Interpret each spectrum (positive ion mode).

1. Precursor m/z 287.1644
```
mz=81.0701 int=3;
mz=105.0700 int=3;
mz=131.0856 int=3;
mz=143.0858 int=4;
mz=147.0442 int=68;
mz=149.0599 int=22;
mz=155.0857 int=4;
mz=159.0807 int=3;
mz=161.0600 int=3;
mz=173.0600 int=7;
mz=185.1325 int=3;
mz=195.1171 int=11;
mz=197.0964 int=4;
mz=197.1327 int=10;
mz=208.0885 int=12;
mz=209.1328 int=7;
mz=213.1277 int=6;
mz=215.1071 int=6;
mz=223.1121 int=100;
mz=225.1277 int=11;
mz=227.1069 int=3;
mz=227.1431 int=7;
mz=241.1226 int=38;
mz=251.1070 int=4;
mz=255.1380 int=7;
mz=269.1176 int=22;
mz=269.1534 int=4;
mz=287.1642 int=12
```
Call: The ion is C18H23O3+. Confidence 0.99. RT 7.6 min.
Assigned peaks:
  147.0442 = C9H7O2+
  149.0599 = C9H9O2+
  155.0857 = C12H11+
  173.0600 = C11H9O2+
  195.1171 = C15H15+
  197.1327 = C15H17+
  208.0885 = C15H12O+•
  209.1328 = C16H17+
  213.1277 = C15H17O+
  215.1071 = C14H15O2+
  223.1121 = C16H15O+
  225.1277 = C16H17O+
  227.1431 = C16H19O+
  241.1226 = C16H17O2+
  255.1380 = C17H19O2+
  287.1642 = C18H23O3+ (precursor)

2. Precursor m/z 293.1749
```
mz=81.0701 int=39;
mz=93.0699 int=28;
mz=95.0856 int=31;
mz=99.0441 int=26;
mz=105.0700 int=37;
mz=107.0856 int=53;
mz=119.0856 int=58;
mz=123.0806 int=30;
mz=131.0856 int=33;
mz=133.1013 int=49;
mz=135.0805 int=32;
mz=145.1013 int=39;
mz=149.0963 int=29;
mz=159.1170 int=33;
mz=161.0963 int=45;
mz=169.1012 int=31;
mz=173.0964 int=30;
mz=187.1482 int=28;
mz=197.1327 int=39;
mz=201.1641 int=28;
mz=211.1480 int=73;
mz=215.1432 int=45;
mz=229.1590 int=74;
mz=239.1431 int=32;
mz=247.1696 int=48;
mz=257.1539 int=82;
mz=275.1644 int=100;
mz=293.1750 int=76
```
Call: The ion is C17H25O4+. Confidence 0.99. RT 7.7 min.
Assigned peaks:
  81.0701 = C6H9+
  93.0699 = C7H9+
  95.0856 = C7H11+
  99.0441 = C5H7O2+
  105.0700 = C8H9+
  107.0856 = C8H11+
  119.0856 = C9H11+
  123.0806 = C8H11O+
  131.0856 = C10H11+
  133.1013 = C10H13+
  135.0805 = C9H11O+
  145.1013 = C11H13+
  149.0963 = C10H13O+
  159.1170 = C12H15+
  161.0963 = C11H13O+
  173.0964 = C12H13O+
  187.1482 = C14H19+
  197.1327 = C15H17+
  201.1641 = C15H21+
  211.1480 = C16H19+
  215.1432 = C15H19O+
  229.1590 = C16H21O+
  239.1431 = C17H19O+
  247.1696 = C16H23O2+
  257.1539 = C17H21O2+
  275.1644 = C17H23O3+
  293.1750 = C17H25O4+ (precursor)

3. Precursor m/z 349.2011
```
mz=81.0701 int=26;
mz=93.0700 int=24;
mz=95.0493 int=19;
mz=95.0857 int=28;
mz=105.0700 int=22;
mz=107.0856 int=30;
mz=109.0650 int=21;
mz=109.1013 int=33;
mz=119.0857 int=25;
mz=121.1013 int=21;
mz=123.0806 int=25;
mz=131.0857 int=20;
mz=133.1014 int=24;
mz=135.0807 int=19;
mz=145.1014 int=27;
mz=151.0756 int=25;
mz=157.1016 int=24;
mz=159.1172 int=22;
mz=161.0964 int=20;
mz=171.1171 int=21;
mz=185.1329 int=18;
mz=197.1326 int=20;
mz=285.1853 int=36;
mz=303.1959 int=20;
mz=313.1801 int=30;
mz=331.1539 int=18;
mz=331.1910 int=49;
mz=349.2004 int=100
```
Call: The ion is C20H29O5+. Confidence 1.00. RT 7.7 min.
Assigned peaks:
  81.0701 = C6H9+
  93.0700 = C7H9+
  95.0493 = C6H7O+
  95.0857 = C7H11+
  105.0700 = C8H9+
  107.0856 = C8H11+
  109.0650 = C7H9O+
  109.1013 = C8H13+
  119.0857 = C9H11+
  121.1013 = C9H13+
  123.0806 = C8H11O+
  131.0857 = C10H11+
  133.1014 = C10H13+
  135.0807 = C9H11O+
  145.1014 = C11H13+
  151.0756 = C9H11O2+
  157.1016 = C12H13+
  159.1172 = C12H15+
  161.0964 = C11H13O+
  171.1171 = C13H15+
  185.1329 = C14H17+
  197.1326 = C15H17+
  285.1853 = C19H25O2+
  303.1959 = C19H27O3+
  313.1801 = C20H25O3+
  331.1910 = C20H27O4+
  349.2004 = C20H29O5+ (precursor)

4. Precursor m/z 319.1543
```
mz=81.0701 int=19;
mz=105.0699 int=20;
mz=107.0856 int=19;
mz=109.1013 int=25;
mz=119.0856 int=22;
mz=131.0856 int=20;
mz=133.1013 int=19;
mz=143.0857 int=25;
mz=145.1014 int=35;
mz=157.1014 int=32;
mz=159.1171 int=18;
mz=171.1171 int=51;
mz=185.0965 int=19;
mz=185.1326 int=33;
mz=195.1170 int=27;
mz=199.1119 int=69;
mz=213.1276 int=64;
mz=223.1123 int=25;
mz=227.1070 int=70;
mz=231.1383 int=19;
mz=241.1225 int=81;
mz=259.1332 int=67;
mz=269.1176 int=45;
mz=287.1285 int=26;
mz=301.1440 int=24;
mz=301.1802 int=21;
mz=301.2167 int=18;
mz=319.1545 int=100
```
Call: The ion is C18H23O5+. Confidence 1.00. RT 7.8 min.
Assigned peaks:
  81.0701 = C6H9+
  105.0699 = C8H9+
  107.0856 = C8H11+
  109.1013 = C8H13+
  119.0856 = C9H11+
  131.0856 = C10H11+
  133.1013 = C10H13+
  143.0857 = C11H11+
  145.1014 = C11H13+
  157.1014 = C12H13+
  159.1171 = C12H15+
  171.1171 = C13H15+
  185.0965 = C13H13O+
  185.1326 = C14H17+
  195.1170 = C15H15+
  199.1119 = C14H15O+
  213.1276 = C15H17O+
  223.1123 = C16H15O+
  227.1070 = C15H15O2+
  231.1383 = C15H19O2+
  241.1225 = C16H17O2+
  259.1332 = C16H19O3+
  269.1176 = C17H17O3+
  287.1285 = C17H19O4+
  301.1440 = C18H21O4+
  319.1545 = C18H23O5+ (precursor)

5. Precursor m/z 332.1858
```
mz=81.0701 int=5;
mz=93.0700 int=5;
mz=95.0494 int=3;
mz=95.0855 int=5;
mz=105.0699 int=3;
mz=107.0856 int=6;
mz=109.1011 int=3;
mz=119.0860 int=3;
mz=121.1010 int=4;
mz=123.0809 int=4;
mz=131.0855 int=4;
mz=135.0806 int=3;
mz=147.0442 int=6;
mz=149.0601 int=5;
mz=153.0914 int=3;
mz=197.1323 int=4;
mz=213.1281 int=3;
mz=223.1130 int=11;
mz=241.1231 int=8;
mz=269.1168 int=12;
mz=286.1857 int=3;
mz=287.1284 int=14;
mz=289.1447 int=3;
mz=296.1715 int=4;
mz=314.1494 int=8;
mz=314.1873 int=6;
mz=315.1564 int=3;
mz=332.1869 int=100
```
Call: The ion is C19H26NO4+. Confidence 1.00. RT 7.8 min.
Assigned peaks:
  81.0701 = C6H9+
  93.0700 = C7H9+
  95.0494 = C6H7O+
  95.0855 = C7H11+
  105.0699 = C8H9+
  107.0856 = C8H11+
  109.1011 = C8H13+
  119.0860 = C9H11+
  121.1010 = C9H13+
  123.0809 = C8H11O+
  131.0855 = C10H11+
  135.0806 = C9H11O+
  147.0442 = C9H7O2+
  149.0601 = C9H9O2+
  153.0914 = C9H13O2+
  197.1323 = C15H17+
  213.1281 = C15H17O+
  241.1231 = C16H17O2+
  269.1168 = C17H17O3+
  287.1284 = C17H19O4+
  289.1447 = C17H21O4+
  332.1869 = C19H26NO4+ (precursor)

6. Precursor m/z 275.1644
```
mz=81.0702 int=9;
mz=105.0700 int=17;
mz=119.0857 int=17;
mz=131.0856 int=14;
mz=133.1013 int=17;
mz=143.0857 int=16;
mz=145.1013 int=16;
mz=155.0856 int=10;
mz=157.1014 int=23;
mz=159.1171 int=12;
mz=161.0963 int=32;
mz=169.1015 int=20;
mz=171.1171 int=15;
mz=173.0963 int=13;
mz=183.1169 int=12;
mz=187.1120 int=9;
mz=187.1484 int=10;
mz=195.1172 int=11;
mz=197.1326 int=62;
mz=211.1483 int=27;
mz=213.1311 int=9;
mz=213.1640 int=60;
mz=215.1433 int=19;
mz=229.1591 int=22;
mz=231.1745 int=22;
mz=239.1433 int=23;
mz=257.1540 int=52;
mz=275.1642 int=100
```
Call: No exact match. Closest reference: Damsin, C=C1C(=O)OC2C1CCC(C)C1CCC(=O)C12C ([M+H]+ 249.1485), shifted by +26.0157 (+C2H2). So [M+H]+ of C17H22O3. Suggests C2H2 more (two carbons and a double bond). Treat the relationship as a lead only. Co-elutes with scan 2, which gives this ion as a fragment: possibly formed in the source. RT 7.7 min.
Assigned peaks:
  81.0702 = C6H9+
  105.0700 = C8H9+
  119.0857 = C9H11+
  131.0856 = C10H11+
  133.1013 = C10H13+
  143.0857 = C11H11+
  145.1013 = C11H13+
  155.0856 = C12H11+
  157.1014 = C12H13+
  159.1171 = C12H15+
  161.0963 = C11H13O+
  169.1015 = C13H13+
  171.1171 = C13H15+
  173.0963 = C12H13O+
  183.1169 = C14H15+
  187.1120 = C13H15O+
  187.1484 = C14H19+
  195.1172 = C15H15+
  197.1326 = C15H17+
  211.1483 = C16H19+
  213.1640 = C16H21+
  215.1433 = C15H19O+
  229.1591 = C16H21O+
  239.1433 = C17H19O+
  257.1540 = C17H21O2+
  275.1642 = C17H23O3+ (precursor)

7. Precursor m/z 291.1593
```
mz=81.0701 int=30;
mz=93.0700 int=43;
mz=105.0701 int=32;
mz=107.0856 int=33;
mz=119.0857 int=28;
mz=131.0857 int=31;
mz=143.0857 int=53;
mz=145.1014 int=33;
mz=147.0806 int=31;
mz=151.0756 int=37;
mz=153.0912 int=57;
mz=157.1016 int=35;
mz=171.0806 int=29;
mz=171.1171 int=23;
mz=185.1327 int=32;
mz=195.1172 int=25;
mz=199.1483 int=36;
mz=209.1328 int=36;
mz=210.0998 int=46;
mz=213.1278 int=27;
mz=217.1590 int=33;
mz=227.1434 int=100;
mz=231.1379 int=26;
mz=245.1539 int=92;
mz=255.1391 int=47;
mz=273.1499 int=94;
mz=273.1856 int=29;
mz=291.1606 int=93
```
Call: The ion is C17H23O4+. Confidence 1.00. RT 7.6 min.
Assigned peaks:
  81.0701 = C6H9+
  93.0700 = C7H9+
  105.0701 = C8H9+
  107.0856 = C8H11+
  119.0857 = C9H11+
  131.0857 = C10H11+
  143.0857 = C11H11+
  145.1014 = C11H13+
  147.0806 = C10H11O+
  151.0756 = C9H11O2+
  153.0912 = C9H13O2+
  157.1016 = C12H13+
  171.0806 = C12H11O+
  171.1171 = C13H15+
  185.1327 = C14H17+
  195.1172 = C15H15+
  199.1483 = C15H19+
  209.1328 = C16H17+
  213.1278 = C15H17O+
  217.1590 = C15H21O+
  227.1434 = C16H19O+
  231.1379 = C15H19O2+
  245.1539 = C16H21O2+
  255.1391 = C17H19O2+
  291.1606 = C17H23O4+ (precursor)

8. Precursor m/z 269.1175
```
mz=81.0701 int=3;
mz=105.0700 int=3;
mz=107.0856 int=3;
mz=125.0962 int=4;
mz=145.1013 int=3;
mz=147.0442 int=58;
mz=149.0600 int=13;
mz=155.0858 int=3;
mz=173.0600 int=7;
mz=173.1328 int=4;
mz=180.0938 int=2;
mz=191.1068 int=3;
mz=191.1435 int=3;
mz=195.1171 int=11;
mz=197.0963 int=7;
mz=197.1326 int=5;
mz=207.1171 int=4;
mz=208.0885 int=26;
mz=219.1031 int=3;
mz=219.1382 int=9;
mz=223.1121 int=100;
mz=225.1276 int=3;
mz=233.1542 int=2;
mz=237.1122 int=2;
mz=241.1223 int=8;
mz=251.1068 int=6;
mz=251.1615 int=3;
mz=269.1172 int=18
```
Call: The ion is C17H17O3+. Confidence 1.00. May be an in-source fragment of scan 4. RT 7.7 min.
Assigned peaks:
  147.0442 = C9H7O2+
  149.0600 = C9H9O2+
  173.0600 = C11H9O2+
  195.1171 = C15H15+
  197.0963 = C14H13O+
  197.1326 = C15H17+
  208.0885 = C15H12O+•
  223.1121 = C16H15O+
  241.1223 = C16H17O2+
  251.1068 = C17H15O2+
  269.1172 = C17H17O3+ (precursor)

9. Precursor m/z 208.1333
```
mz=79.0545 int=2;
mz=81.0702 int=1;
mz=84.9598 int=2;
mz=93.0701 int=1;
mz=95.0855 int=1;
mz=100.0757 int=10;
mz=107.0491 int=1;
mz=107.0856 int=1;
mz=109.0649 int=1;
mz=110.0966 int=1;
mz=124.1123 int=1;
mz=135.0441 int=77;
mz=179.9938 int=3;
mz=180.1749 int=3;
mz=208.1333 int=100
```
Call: The ion is C12H18NO2+. Class: Benzene and substituted derivatives. Confidence 1.00. RT 7.4 min.
Assigned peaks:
  100.0757 = C5H10NO+
  135.0441 = C8H7O2+
  208.1333 = C12H18NO2+ (precursor)

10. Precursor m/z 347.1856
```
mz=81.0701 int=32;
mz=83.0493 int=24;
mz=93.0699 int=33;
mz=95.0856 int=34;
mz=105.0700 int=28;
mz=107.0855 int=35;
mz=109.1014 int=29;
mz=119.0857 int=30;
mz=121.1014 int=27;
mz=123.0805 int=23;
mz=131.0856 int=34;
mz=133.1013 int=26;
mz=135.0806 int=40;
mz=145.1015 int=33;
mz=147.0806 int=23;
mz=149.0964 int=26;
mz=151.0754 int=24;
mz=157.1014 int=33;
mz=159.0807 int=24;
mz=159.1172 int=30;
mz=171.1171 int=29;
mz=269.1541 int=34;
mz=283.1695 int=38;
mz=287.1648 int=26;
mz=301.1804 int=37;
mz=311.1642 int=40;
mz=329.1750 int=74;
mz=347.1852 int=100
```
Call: The ion is C20H27O5+. Confidence 1.00. RT 7.7 min.
Assigned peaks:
  81.0701 = C6H9+
  83.0493 = C5H7O+
  93.0699 = C7H9+
  95.0856 = C7H11+
  105.0700 = C8H9+
  107.0855 = C8H11+
  109.1014 = C8H13+
  119.0857 = C9H11+
  121.1014 = C9H13+
  123.0805 = C8H11O+
  131.0856 = C10H11+
  133.1013 = C10H13+
  135.0806 = C9H11O+
  145.1015 = C11H13+
  147.0806 = C10H11O+
  149.0964 = C10H13O+
  151.0754 = C9H11O2+
  157.1014 = C12H13+
  159.0807 = C11H11O+
  159.1172 = C12H15+
  171.1171 = C13H15+
  269.1541 = C18H21O2+
  283.1695 = C19H23O2+
  287.1648 = C18H23O3+
  301.1804 = C19H25O3+
  311.1642 = C20H23O3+
  329.1750 = C20H25O4+
  347.1852 = C20H27O5+ (precursor)

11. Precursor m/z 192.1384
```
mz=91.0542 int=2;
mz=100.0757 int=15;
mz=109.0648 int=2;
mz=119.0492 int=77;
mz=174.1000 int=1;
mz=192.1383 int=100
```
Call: [M+H]+ of C12H17NO: DEET, CCN(CC)C(=O)c1cccc(C)c1. Class: Benzene and substituted derivatives. Confidence 0.94. RT 7.5 min.
Assigned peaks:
  100.0757 = C5H10NO+ (*C(=O)N(CC)CC)
  119.0492 = C8H7O+ (*C(=O)c1cccc(C)c1)
  192.1383 = C12H18NO+ (precursor)
Ranked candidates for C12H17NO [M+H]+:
  0.94 DEET, CCN(CC)C(=O)c1cccc(C)c1
  0.06 not listed

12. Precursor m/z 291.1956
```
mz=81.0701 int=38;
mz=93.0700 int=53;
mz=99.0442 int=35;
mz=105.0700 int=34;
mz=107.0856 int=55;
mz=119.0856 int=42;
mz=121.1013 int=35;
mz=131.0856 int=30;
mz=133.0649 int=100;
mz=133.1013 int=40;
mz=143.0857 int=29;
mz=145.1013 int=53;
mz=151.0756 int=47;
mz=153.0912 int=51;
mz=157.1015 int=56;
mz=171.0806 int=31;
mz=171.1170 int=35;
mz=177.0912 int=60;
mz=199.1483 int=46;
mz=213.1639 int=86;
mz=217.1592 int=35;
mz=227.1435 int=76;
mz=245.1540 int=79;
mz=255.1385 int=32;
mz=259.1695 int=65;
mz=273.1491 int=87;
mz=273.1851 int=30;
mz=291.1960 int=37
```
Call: The ion is C18H27O3+. Confidence 1.00. RT 7.7 min.
Assigned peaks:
  81.0701 = C6H9+
  93.0700 = C7H9+
  99.0442 = C5H7O2+
  105.0700 = C8H9+
  107.0856 = C8H11+
  119.0856 = C9H11+
  121.1013 = C9H13+
  131.0856 = C10H11+
  133.0649 = C9H9O+
  133.1013 = C10H13+
  143.0857 = C11H11+
  145.1013 = C11H13+
  151.0756 = C9H11O2+
  153.0912 = C9H13O2+
  157.1015 = C12H13+
  171.1170 = C13H15+
  177.0912 = C11H13O2+
  199.1483 = C15H19+
  213.1639 = C16H21+
  217.1592 = C15H21O+
  227.1435 = C16H19O+
  245.1540 = C16H21O2+
  259.1695 = C17H23O2+
  273.1851 = C18H25O2+
  291.1960 = C18H27O3+ (precursor)

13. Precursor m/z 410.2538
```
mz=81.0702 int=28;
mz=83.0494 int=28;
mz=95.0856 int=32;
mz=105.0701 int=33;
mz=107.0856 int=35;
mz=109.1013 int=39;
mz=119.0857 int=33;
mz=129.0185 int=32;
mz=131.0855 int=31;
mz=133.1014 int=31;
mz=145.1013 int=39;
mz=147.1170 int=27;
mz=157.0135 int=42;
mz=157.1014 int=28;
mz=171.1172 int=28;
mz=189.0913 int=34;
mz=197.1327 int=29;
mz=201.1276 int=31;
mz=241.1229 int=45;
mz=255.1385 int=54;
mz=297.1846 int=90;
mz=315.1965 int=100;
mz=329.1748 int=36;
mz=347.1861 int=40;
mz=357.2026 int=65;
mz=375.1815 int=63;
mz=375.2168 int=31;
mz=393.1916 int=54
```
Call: Likely formula C22H32O6 ([M+NH4]+, ion C22H36NO6+). Confidence 0.95. RT 7.7 min.
Assigned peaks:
  81.0702 = C6H9+
  83.0494 = C5H7O+
  95.0856 = C7H11+
  105.0701 = C8H9+
  107.0856 = C8H11+
  109.1013 = C8H13+
  119.0857 = C9H11+
  129.0185 = C5H5O4+
  131.0855 = C10H11+
  133.1014 = C10H13+
  145.1013 = C11H13+
  147.1170 = C11H15+
  157.0135 = C6H5O5+
  157.1014 = C12H13+
  171.1172 = C13H15+
  189.0913 = C12H13O2+
  197.1327 = C15H17+
  201.1276 = C14H17O+
  297.1846 = C20H25O2+
  315.1965 = C20H27O3+
  329.1748 = C20H25O4+
  347.1861 = C20H27O5+
  375.2168 = C22H31O5+

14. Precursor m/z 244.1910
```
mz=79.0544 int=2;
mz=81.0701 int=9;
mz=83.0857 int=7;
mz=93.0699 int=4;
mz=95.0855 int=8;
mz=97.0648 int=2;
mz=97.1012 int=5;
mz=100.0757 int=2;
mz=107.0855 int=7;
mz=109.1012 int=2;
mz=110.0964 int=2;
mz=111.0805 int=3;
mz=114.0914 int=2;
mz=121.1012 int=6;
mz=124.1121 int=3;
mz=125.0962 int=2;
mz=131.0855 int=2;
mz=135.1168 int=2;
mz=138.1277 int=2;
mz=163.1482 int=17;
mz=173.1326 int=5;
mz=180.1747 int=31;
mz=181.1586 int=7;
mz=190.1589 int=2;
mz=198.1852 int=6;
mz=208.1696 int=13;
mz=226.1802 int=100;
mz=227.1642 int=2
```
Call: Likely formula C13H25NO3 ([M+H]+, ion C13H26NO3+). Confidence 0.99. RT 7.4 min.
Assigned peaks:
  81.0701 = C6H9+
  83.0857 = C6H11+
  95.0855 = C7H11+
  97.1012 = C7H13+
  107.0855 = C8H11+
  121.1012 = C9H13+
  163.1482 = C12H19+
  173.1326 = C13H17+
  180.1747 = C12H22N+
  181.1586 = C12H21O+
  198.1852 = C12H24NO+
  208.1696 = C13H22NO+
  226.1802 = C13H24NO2+
Ranked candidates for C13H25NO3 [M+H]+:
  0.21 13-amino-13-oxotridecanoic acid, NC(=O)CCCCCCCCCCCC(=O)O (in silico)
  0.79 not listed

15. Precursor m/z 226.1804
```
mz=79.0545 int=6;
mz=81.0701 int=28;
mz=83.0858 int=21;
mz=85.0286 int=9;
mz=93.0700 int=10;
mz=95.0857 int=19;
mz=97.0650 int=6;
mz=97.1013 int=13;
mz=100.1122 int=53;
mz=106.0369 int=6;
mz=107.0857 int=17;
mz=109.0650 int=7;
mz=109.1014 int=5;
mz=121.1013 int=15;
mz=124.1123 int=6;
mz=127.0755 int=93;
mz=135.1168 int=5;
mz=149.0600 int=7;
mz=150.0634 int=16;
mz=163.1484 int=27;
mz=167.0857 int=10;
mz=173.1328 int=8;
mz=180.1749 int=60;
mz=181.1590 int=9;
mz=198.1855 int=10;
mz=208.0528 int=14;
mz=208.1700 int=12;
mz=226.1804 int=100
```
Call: The ion is C13H24NO2+. Confidence 0.97. May be an in-source fragment of scan 14. RT 7.5 min.
Assigned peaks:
  79.0545 = C6H7+
  81.0701 = C6H9+
  83.0858 = C6H11+
  85.0286 = C4H5O2+
  93.0700 = C7H9+
  95.0857 = C7H11+
  97.0650 = C6H9O+
  97.1013 = C7H13+
  100.1122 = C6H14N+
  107.0857 = C8H11+
  109.0650 = C7H9O+
  109.1014 = C8H13+
  121.1013 = C9H13+
  124.1123 = C8H14N+
  127.0755 = C7H11O2+
  135.1168 = C10H15+
  163.1484 = C12H19+
  173.1328 = C13H17+
  180.1749 = C12H22N+
  181.1590 = C12H21O+
  198.1855 = C12H24NO+
  208.1700 = C13H22NO+
  226.1804 = C13H24NO2+ (precursor)

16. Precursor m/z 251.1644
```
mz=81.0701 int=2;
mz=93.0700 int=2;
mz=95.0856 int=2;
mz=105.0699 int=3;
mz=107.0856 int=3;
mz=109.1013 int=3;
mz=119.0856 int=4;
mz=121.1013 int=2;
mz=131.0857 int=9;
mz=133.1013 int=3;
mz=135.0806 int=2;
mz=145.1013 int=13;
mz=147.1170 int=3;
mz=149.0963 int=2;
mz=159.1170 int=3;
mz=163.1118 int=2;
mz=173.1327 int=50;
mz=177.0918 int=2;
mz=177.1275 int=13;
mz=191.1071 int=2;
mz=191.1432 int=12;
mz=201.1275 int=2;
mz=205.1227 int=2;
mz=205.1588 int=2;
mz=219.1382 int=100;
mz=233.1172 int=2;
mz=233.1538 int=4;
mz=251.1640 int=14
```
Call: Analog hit: Methyl jasmonate | CCC=CCC1C(=O)CCC1CC(=O)OC | [M+H]+ | delta +26.0157 | +C2H2. Ion C15H23O3+, neutral C15H22O3. Suggests C2H2 more (two carbons and a double bond). The link is tentative. RT 7.5 min.
Assigned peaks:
  81.0701 = C6H9+
  93.0700 = C7H9+
  95.0856 = C7H11+
  105.0699 = C8H9+
  107.0856 = C8H11+
  109.1013 = C8H13+
  119.0856 = C9H11+
  121.1013 = C9H13+
  131.0857 = C10H11+
  133.1013 = C10H13+
  135.0806 = C9H11O+
  145.1013 = C11H13+
  147.1170 = C11H15+
  149.0963 = C10H13O+
  159.1170 = C12H15+
  173.1327 = C13H17+
  177.0918 = C11H13O2+
  177.1275 = C12H17O+
  191.1071 = C12H15O2+
  191.1432 = C13H19O+
  201.1275 = C14H17O+
  219.1382 = C14H19O2+
  233.1538 = C15H21O2+
  251.1640 = C15H23O3+ (precursor)

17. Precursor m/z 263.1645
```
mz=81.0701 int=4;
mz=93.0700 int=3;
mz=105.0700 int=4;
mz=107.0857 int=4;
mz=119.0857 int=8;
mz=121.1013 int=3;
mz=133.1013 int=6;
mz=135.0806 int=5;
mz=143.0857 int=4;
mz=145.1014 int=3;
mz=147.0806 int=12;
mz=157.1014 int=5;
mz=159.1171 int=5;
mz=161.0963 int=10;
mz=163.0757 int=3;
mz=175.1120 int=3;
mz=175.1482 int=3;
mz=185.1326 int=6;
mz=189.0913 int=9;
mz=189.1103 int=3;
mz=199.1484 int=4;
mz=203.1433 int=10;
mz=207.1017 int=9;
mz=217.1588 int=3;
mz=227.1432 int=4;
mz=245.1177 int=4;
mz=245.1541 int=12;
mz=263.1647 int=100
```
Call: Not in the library, but it fragments like Damsin (C=C1C(=O)OC2C1CCC(C)C1CCC(=O)C12C) offset by +14.0157 = +CH2. Likely C16H22O3, observed as [M+H]+. The link is tentative. RT 7.6 min.
Assigned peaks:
  81.0701 = C6H9+
  93.0700 = C7H9+
  105.0700 = C8H9+
  107.0857 = C8H11+
  119.0857 = C9H11+
  121.1013 = C9H13+
  133.1013 = C10H13+
  135.0806 = C9H11O+
  143.0857 = C11H11+
  145.1014 = C11H13+
  147.0806 = C10H11O+
  157.1014 = C12H13+
  159.1171 = C12H15+
  161.0963 = C11H13O+
  175.1120 = C12H15O+
  175.1482 = C13H19+
  185.1326 = C14H17+
  189.0913 = C12H13O2+
  199.1484 = C15H19+
  203.1433 = C14H19O+
  217.1588 = C15H21O+
  227.1432 = C16H19O+
  245.1541 = C16H21O2+
  263.1647 = C16H23O3+ (precursor)

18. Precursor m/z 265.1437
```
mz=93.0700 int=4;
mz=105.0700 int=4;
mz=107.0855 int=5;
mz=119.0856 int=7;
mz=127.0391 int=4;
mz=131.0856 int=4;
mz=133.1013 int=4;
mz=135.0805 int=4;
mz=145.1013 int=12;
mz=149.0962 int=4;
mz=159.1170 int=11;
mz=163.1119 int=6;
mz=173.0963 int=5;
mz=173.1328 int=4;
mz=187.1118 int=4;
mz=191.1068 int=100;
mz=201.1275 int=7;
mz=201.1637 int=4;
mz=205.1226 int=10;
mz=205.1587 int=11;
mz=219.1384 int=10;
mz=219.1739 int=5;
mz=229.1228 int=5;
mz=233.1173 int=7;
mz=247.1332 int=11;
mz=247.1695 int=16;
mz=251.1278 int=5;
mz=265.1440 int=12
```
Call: The ion is C15H21O4+. Confidence 1.00. RT 7.8 min.
Assigned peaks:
  107.0855 = C8H11+
  119.0856 = C9H11+
  131.0856 = C10H11+
  145.1013 = C11H13+
  149.0962 = C10H13O+
  159.1170 = C12H15+
  163.1119 = C11H15O+
  173.0963 = C12H13O+
  173.1328 = C13H17+
  187.1118 = C13H15O+
  191.1068 = C12H15O2+
  201.1275 = C14H17O+
  205.1226 = C13H17O2+
  219.1384 = C14H19O2+
  229.1228 = C15H17O2+
  233.1173 = C14H17O3+
  247.1332 = C15H19O3+
  251.1278 = C14H19O4+
  265.1440 = C15H21O4+ (precursor)

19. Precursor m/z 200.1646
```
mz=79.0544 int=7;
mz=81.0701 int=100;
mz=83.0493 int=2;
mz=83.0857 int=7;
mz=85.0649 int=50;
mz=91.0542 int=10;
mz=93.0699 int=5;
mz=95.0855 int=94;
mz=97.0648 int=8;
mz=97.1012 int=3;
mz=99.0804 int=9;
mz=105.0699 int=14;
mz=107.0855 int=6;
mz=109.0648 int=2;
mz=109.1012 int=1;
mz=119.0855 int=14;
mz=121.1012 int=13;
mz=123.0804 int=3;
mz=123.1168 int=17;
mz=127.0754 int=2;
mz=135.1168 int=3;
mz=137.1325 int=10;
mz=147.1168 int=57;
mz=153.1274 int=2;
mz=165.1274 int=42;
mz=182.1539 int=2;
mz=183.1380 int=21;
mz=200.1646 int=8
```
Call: The ion is C11H22NO2+. Confidence 0.96. RT 7.7 min.
Assigned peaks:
  79.0544 = C6H7+
  81.0701 = C6H9+
  83.0857 = C6H11+
  85.0649 = C5H9O+
  91.0542 = C7H7+
  93.0699 = C7H9+
  95.0855 = C7H11+
  97.0648 = C6H9O+
  99.0804 = C6H11O+
  105.0699 = C8H9+
  107.0855 = C8H11+
  119.0855 = C9H11+
  121.1012 = C9H13+
  123.1168 = C9H15+
  137.1325 = C10H17+
  147.1168 = C11H15+
  165.1274 = C11H17O+
  183.1380 = C11H19O2+
  200.1646 = C11H22NO2+ (precursor)

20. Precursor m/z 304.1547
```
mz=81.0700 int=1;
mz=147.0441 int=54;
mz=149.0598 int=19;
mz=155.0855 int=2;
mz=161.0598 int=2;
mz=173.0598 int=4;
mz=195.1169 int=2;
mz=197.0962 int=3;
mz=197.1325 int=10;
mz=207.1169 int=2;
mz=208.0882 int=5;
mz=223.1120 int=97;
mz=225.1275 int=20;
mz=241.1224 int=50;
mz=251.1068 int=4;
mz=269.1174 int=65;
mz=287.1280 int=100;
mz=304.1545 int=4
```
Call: Likely formula C17H18O4 ([M+NH4]+, ion C17H22NO4+). Confidence 0.96. RT 7.6 min.
Assigned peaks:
  147.0441 = C9H7O2+
  149.0598 = C9H9O2+
  173.0598 = C11H9O2+
  197.1325 = C15H17+
  223.1120 = C16H15O+
  225.1275 = C16H17O+
  241.1224 = C16H17O2+
  269.1174 = C17H17O3+
  287.1280 = C17H19O4+
  304.1545 = C17H22NO4+ (precursor)

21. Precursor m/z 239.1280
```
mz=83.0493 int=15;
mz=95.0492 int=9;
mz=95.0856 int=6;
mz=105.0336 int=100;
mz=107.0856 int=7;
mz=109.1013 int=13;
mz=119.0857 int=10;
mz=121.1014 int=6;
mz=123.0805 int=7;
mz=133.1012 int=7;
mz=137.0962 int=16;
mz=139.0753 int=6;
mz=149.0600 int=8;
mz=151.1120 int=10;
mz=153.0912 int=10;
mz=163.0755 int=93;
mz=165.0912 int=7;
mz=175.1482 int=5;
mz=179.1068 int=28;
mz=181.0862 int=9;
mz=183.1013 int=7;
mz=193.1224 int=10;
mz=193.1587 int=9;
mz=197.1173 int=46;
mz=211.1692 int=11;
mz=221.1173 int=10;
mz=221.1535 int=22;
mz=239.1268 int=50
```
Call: Likely formula C13H18O4 ([M+H]+, ion C13H19O4+). Confidence 0.95. RT 7.7 min.
Assigned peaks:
  83.0493 = C5H7O+
  95.0492 = C6H7O+
  95.0856 = C7H11+
  105.0336 = C7H5O+
  107.0856 = C8H11+
  109.1013 = C8H13+
  119.0857 = C9H11+
  121.1014 = C9H13+
  123.0805 = C8H11O+
  133.1012 = C10H13+
  137.0962 = C9H13O+
  139.0753 = C8H11O2+
  149.0600 = C9H9O2+
  151.1120 = C10H15O+
  153.0912 = C9H13O2+
  163.0755 = C10H11O2+
  165.0912 = C10H13O2+
  179.1068 = C11H15O2+
  181.0862 = C10H13O3+
  183.1013 = C10H15O3+
  193.1224 = C12H17O2+
  197.1173 = C11H17O3+
  221.1173 = C13H17O3+
  239.1268 = C13H19O4+ (precursor)

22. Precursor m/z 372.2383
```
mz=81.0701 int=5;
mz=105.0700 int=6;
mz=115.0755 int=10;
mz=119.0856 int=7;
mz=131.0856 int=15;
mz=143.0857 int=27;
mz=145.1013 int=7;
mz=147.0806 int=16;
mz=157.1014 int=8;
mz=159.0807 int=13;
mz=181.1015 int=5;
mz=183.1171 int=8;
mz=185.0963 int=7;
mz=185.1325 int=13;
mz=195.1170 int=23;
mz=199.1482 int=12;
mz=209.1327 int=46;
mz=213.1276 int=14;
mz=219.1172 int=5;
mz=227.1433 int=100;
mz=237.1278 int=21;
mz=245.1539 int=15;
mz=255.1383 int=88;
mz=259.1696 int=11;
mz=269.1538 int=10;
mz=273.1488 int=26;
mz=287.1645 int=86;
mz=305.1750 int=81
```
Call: Likely formula C19H30O6 ([M+NH4]+, ion C19H34NO6+). Confidence 0.97. RT 7.5 min.
Assigned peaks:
  81.0701 = C6H9+
  105.0700 = C8H9+
  115.0755 = C6H11O2+
  119.0856 = C9H11+
  131.0856 = C10H11+
  143.0857 = C11H11+
  145.1013 = C11H13+
  147.0806 = C10H11O+
  157.1014 = C12H13+
  159.0807 = C11H11O+
  181.1015 = C14H13+
  183.1171 = C14H15+
  185.0963 = C13H13O+
  185.1325 = C14H17+
  195.1170 = C15H15+
  199.1482 = C15H19+
  209.1327 = C16H17+
  227.1433 = C16H19O+
  245.1539 = C16H21O2+
  255.1383 = C17H19O2+
  259.1696 = C17H23O2+
  269.1538 = C18H21O2+
  273.1488 = C17H21O3+
  287.1645 = C18H23O3+
  305.1750 = C18H25O4+

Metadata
Source given for the study: environmental samples
Instrument: Q Exactive
Preparation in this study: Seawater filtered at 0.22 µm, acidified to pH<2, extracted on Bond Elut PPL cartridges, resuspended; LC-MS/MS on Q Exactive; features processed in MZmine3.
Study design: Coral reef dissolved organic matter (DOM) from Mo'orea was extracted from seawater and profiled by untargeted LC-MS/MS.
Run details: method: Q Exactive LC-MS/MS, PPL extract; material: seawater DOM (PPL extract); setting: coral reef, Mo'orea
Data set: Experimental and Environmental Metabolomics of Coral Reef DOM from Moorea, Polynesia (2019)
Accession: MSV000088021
